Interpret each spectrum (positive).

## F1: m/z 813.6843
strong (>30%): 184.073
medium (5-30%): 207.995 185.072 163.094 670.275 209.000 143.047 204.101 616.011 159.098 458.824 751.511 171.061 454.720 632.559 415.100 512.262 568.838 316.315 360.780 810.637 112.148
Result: [M+H]+ of SM 42:2;O2, C47H93N2O6P (rule-based lipid annotation). tR 4.9 min.
Peak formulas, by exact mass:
204.101: C12H14NO2+
143.047: C3H12O4P+

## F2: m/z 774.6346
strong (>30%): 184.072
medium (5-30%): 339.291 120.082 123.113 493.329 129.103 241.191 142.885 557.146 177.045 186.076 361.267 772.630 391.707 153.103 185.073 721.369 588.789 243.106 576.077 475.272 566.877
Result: Lipid: PC O-36:1 (C44H88NO7P, [M+H]+). Only the total of carbons and double bonds is known. tR 4.9 min.
Peak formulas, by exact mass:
493.329: C25H50O7P+
339.291: C24H37N+•

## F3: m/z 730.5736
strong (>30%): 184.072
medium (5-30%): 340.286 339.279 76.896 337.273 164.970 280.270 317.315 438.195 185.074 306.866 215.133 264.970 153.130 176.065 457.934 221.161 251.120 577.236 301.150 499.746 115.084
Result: Ion formula C41H81NO7P+; adduct and structure open. tR 6.1 min.
Peak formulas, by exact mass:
340.286: C20H38NO3+
337.273: C21H37O3+

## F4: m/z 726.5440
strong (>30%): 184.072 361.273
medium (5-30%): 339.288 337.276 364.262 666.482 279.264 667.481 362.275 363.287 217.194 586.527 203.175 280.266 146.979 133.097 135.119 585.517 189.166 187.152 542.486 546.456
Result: Ion formula C41H77NO7P+; adduct and structure open. tR 7.0 min.
Peak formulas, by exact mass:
666.482: C38H69NO6P+ (C3H8O lost)
363.287: C23H39O3+
361.273: C23H37O3+
339.288: C21H39O3+
337.276: C24H35N+•
217.194: C16H25+

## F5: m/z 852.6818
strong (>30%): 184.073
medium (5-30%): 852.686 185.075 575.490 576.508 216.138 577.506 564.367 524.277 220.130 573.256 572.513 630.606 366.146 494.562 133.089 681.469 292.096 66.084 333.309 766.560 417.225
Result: [M+H]+ of PC O-42:4, C50H94NO7P (rule-based lipid annotation). Only the total of carbons and double bonds is known. tR 7.4 min.
Peak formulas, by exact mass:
852.686: precursor
576.508: C33H71NO4P+
572.513: C34H71NO3P+
494.562: C34H72N+
366.146: C18H25NO5P+
216.138: C14H18NO+

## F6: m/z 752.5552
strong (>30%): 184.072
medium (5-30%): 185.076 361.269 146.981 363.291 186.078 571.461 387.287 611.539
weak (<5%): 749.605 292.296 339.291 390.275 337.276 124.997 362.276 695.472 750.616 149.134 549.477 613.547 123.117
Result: Ion formula C43H79NO7P+; adduct and structure open. Class: Glycerophospholipids. tR 8.2 min.
Peak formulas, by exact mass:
611.539: C41H71O3+
390.275: C20H41NO4P+
387.287: C25H39O3+

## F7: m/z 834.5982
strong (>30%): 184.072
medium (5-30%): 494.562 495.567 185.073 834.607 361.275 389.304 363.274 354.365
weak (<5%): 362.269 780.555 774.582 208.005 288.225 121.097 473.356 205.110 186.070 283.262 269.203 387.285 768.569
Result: Lipid: PC 40:6 (C48H84NO8P, [M+H]+). Only the total of carbons and double bonds is known. tR 9.3 min.
Peak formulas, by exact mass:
834.607: precursor
780.555: C44H79NO8P+ (C4H6 lost)
774.582: C46H81NO6P+ (C2H4O2 lost)
494.562: C34H72N+
389.304: C25H41O3+
362.269: C22H36NO3+

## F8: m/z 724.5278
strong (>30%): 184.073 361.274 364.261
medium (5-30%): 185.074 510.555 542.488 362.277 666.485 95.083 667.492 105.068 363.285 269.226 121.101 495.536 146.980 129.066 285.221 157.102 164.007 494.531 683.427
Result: Ion formula C41H75NO7P+; adduct and structure open. tR 10.8 min.
Peak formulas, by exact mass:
667.492: C38H70NO6P+•
666.485: C38H69NO6P+ (C3H6O lost)
494.531: C33H68NO+
361.274: C23H37O3+
285.221: C20H29O+
269.226: C20H29+
157.102: C12H13+
121.101: C9H13+

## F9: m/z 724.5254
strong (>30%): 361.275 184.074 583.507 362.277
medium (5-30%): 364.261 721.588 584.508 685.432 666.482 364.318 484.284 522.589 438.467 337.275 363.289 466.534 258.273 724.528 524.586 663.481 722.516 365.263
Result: Ion formula C41H75NO7P+; adduct and structure open. tR 11.2 min.
Peak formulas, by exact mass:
724.528: precursor
666.482: C38H69NO6P+ (C3H6O lost)
583.507: C39H67O3+
484.284: C25H43NO6P+
466.534: C32H68N+
438.467: C29H60NO+
363.289: C23H39O3+
361.275: C23H37O3+

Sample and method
Source given for the study: Pseudomonas aeruginosa group
Mass spectrometer: maXis
Material: sputum (uncultured)
Project: WinCF pH Experiments
Repository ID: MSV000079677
